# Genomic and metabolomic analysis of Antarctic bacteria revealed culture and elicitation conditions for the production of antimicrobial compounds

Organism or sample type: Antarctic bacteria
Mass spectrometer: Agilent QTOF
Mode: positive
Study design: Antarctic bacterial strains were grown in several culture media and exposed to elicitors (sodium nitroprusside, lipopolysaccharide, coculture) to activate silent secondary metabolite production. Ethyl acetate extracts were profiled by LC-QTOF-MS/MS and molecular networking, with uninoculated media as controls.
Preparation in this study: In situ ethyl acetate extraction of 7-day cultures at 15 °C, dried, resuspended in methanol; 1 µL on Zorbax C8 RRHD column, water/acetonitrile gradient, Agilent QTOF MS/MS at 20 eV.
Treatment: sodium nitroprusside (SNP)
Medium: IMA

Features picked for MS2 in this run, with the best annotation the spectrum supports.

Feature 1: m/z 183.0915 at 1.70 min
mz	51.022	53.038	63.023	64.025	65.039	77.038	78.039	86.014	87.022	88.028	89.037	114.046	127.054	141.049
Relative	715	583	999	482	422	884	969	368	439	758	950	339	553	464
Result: Likely formula C12H10N2 ([M+H]+, ion C12H11N2+).
Assigned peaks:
51.022 = C4H3+
53.038 = C4H5+
63.023 = C5H3+
65.039 = C5H5+
77.038 = C6H5+
89.037 = C7H5+
127.054 = C10H7+
Ranked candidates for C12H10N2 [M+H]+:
5,10-dihydrophenazine, c1ccc2c(c1)Nc1ccccc1N2 7%
9H-carbazol-3-amine, Nc1ccc2[nH]c3ccccc3c2c1 5%
none of these 88%

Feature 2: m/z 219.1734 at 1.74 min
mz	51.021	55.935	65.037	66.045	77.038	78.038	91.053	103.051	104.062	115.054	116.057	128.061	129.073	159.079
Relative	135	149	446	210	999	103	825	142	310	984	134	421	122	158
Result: The ion is C15H23O+.
Assigned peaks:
65.037 = C5H5+
77.038 = C6H5+
91.053 = C7H7+
115.054 = C9H7+

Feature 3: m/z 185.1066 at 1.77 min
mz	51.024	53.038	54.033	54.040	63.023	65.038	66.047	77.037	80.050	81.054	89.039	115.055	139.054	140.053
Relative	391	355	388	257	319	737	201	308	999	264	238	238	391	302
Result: Likely formula C12H12N2 ([M+H]+, ion C12H13N2+).
Assigned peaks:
51.024 = C4H3+
53.038 = C4H5+
54.033 = C3H4N+
63.023 = C5H3+
65.038 = C5H5+
77.037 = C6H5+
80.050 = C5H6N+
89.039 = C7H5+
115.055 = C9H7+
139.054 = C11H7+

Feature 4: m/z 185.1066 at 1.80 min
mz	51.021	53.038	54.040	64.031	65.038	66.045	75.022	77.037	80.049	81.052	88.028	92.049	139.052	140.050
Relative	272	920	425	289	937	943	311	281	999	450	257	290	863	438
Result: Likely formula C12H12N2 ([M+H]+, ion C12H13N2+).
Assigned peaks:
51.021 = C4H3+
53.038 = C4H5+
65.038 = C5H5+
77.037 = C6H5+
80.049 = C5H6N+
92.049 = C6H6N+
139.052 = C11H7+
140.050 = C10H6N+

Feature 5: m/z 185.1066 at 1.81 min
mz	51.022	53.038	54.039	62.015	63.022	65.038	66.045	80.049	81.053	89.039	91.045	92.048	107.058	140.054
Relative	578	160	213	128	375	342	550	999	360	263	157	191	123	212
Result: Likely formula C12H12N2 ([M+H]+, ion C12H13N2+).
Assigned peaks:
51.022 = C4H3+
53.038 = C4H5+
63.022 = C5H3+
65.038 = C5H5+
80.049 = C5H6N+
89.039 = C7H5+
92.048 = C6H6N+

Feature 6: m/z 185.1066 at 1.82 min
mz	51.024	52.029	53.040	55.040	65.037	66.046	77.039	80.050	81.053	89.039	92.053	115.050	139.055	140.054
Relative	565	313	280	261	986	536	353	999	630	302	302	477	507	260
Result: Likely formula C12H12N2 ([M+H]+, ion C12H13N2+).
Assigned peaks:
51.024 = C4H3+
65.037 = C5H5+
77.039 = C6H5+
80.050 = C5H6N+
89.039 = C7H5+
139.055 = C11H7+

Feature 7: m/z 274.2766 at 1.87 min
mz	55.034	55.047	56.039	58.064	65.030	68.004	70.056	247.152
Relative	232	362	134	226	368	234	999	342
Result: No annotation.

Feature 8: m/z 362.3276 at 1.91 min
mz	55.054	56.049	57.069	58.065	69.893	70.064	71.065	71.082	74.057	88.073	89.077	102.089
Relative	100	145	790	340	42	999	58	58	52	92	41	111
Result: Likely formula C20H43NO4 ([M+H]+, ion C20H44NO4+).
Assigned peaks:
55.054 = C4H7+
56.049 = C3H6N+
57.069 = C4H9+
58.065 = C3H8N+
70.064 = C4H8N+
Ranked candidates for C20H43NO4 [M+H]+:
CCCCCCCCCCCCN(CCOCCO)CCOCCO 22%
CCCCCCCCCCCCOCCOCCN(CCO)CCO (in silico) 5%
none of these 73%

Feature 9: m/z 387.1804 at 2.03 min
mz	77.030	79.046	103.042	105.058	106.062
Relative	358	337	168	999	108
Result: Not annotated.

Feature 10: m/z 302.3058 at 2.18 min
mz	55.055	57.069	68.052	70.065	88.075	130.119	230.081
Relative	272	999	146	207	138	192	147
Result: The ion is C18H40NO2+. Class: Organonitrogen compounds.
Assigned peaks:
55.055 = C4H7+
57.069 = C4H9+
70.065 = C4H8N+
88.075 = C4H10NO+
Ranked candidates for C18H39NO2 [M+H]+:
2,2'-(Tetradecylimino)diethanol, CCCCCCCCCCCCCCN(CCO)CCO 36%
none of these 64%

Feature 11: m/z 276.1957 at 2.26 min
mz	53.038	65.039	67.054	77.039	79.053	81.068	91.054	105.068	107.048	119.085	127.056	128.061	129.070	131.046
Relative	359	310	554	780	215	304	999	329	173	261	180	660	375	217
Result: The ion is C17H26NO2+.
Assigned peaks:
53.038 = C4H5+
65.039 = C5H5+
67.054 = C5H7+
77.039 = C6H5+
79.053 = C6H7+
81.068 = C6H9+
91.054 = C7H7+
105.068 = C8H9+
107.048 = C7H7O+
119.085 = C9H11+
129.070 = C10H9+

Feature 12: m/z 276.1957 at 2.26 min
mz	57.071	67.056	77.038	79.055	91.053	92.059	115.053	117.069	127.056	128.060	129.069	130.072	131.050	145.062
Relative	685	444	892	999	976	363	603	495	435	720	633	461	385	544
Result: The ion is C17H26NO2+.
Assigned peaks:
57.071 = C4H9+
67.056 = C5H7+
77.038 = C6H5+
79.055 = C6H7+
91.053 = C7H7+
115.053 = C9H7+
117.069 = C9H9+
129.069 = C10H9+
131.050 = C9H7O+
